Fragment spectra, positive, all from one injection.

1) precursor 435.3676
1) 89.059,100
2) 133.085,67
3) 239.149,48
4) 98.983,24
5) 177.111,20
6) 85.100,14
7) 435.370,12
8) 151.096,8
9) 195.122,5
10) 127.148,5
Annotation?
C24H51O6+; most likely C24H50O6 as [M+H]+. No structure assigned. Retention time: 387 s.
Assigned peaks: 435.370 C24H51O6+ precursor; 195.122 C8H19O5+; 151.096 C6H15O4+; 127.148 C9H19+; 85.100 C6H13+
Ranked candidates for C24H50O6 [M+H]+: CCCCCCCCCCCCCCOCCOCCOCCOCCOCCO 0.47; other 0.53

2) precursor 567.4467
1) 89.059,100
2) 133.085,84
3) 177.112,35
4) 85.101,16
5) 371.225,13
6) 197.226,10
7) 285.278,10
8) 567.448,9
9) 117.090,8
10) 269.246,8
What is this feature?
C30H63O9+; most likely C30H62O9 as [M+H]+. No structure assigned. Retention time: 383 s.
Assigned peaks: 567.448 C30H63O9+ precursor; 371.225 C16H35O9+ (C14H28 lost); 285.278 C18H37O2+; 269.246 C17H33O2+; 197.226 C14H29+; 177.112 C8H17O4+; 133.085 C6H13O3+; 117.090 C6H13O2+; 89.059 C4H9O2+; 85.101 C6H13+
Ranked candidates for C30H62O9 [M+H]+: CCCCCCCCCCCCCCOCCOCCOCCOCCOCCOCCOCCOCCO 0.49; other 0.51

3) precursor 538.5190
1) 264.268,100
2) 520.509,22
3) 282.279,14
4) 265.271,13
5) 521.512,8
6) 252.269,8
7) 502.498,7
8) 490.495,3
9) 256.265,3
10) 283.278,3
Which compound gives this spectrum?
Lipid: Cer 18:1;O2/16:0 (C34H67NO3, [M+H]+). Double-bond positions are not determined. Retention time: 566 s.
Assigned peaks: 282.279 C18H36NO+; 264.268 C18H34N+

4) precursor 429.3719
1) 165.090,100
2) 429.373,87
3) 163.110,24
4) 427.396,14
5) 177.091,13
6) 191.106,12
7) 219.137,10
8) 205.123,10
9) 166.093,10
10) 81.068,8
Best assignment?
Composition C29H49O2+; not identified further. Retention time: 526 s.
Assigned peaks: 429.373 C29H49O2+ precursor; 219.137 C14H19O2+; 191.106 C12H15O2+; 165.090 C10H13O2+; 163.110 C11H15O+

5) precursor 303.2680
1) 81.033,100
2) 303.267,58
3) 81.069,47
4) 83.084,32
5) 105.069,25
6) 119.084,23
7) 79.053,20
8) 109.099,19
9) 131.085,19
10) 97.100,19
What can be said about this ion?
Composition C21H35O+; not identified further. Retention time: 388 s.
Assigned peaks: 303.267 C21H35O+ precursor; 131.085 C10H11+ (C11H24O lost); 119.084 C9H11+ (C12H24O lost); 105.069 C8H9+ (C13H26O lost); 97.100 C7H13+; 83.084 C6H11+; 81.069 C6H9+; 81.033 C5H5O+; 79.053 C6H7+
Ranked candidates for C21H34O [M+H]+: 2-[(8Z,11Z)-heptadeca-8,11-dienyl]furan, CCCCCC=CCC=CCCCCCCCc1ccco1 0.11; other 0.89

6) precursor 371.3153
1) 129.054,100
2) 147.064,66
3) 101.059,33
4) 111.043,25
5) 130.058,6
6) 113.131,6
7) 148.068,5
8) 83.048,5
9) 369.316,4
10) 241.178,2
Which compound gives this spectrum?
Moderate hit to Di(2-ethylhexyl) adipate, CCCCC(CC)COC(=O)CCCCC(=O)OCC(CC)CCCC; C22H42O4 as [M+H]+. The formula is firmer than the structure. Retention time: 459 s.
Assigned peaks: 241.178 C14H25O3+ (C8H18O lost); 147.064 C6H11O4+; 129.054 C6H9O3+; 111.043 C6H7O2+; 101.059 C5H9O2+

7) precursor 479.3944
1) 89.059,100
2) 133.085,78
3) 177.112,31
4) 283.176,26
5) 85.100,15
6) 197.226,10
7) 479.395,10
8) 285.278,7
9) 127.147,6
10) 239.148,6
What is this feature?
C26H55O7+; most likely C26H54O7 as [M+H]+. No structure assigned. Retention time: 384 s.
Assigned peaks: 479.395 C26H55O7+ precursor; 285.278 C18H37O2+ (C8H18O5 lost); 239.148 C10H23O6+; 197.226 C14H29+; 127.147 C9H19+; 85.100 C6H13+
Ranked candidates for C26H54O7 [M+H]+: 3,6,9,12,15,18-Hexaoxadotriacontan-1-ol, CCCCCCCCCCCCCCOCCOCCOCCOCCOCCOCCO 0.47; other 0.53

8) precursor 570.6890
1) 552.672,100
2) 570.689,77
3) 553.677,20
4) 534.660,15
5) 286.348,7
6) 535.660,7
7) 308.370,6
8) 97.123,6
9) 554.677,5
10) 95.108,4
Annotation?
No confident match or formula. Retention time: 547 s.

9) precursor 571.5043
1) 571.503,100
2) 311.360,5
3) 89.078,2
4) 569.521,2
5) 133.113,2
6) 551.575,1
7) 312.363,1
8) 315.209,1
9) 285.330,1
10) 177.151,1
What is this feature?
No confident match or formula. Retention time: 430 s.

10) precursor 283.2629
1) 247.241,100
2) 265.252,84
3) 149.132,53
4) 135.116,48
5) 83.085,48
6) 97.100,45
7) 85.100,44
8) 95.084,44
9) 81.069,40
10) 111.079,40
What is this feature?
Composition C18H35O2+; not identified further. Retention time: 417 s.
Assigned peaks: 265.252 C18H33O+ (H2O lost); 247.241 C18H31+ (2 H2O lost); 149.132 C11H17+ (C7H18O2 lost); 135.116 C10H15+ (C8H20O2 lost); 95.084 C7H11+ (C11H24O2 lost); 85.100 C6H13+ (C12H22O2 lost); 83.085 C6H11+; 81.069 C6H9+

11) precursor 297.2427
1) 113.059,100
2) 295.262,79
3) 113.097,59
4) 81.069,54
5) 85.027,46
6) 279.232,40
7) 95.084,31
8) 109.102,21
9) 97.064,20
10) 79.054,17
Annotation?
Composition C18H33O3+; not identified further. Retention time: 392 s.
Assigned peaks: 113.097 C7H13O+ (C11H20O2 lost); 113.059 C6H9O2+ (C12H24O lost); 97.064 C6H9O+; 81.069 C6H9+; 79.054 C6H7+

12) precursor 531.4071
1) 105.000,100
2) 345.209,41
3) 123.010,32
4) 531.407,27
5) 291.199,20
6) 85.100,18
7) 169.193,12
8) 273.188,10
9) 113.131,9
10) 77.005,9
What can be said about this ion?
[M+H]+ of C30H58O5S; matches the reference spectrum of CCCCCCCCCCCCOC(=O)CCSCCC(=O)OCCCCCCC(O)CCCCC. Branching and double-bond position are not determined by this spectrum. Retention time: 519 s.
Assigned peaks: 531.407 C30H59O5S+ precursor; 345.209 C18H33O4S+ (C12H26O lost); 123.010 C3H7O3S+; 105.000 C3H5O2S+; 77.005 C2H5OS+

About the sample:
Organism or sample type: Homo sapiens
Mass spectrometer: maXis
Study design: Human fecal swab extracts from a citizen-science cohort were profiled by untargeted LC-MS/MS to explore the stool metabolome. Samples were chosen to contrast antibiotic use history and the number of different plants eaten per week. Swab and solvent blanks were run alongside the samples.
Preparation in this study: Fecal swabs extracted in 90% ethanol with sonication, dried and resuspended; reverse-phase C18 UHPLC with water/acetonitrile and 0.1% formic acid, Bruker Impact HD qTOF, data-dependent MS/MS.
Extract: 90% ethanol
Material: feces (swab extract)
Dataset: AMG 500 09202016
MassIVE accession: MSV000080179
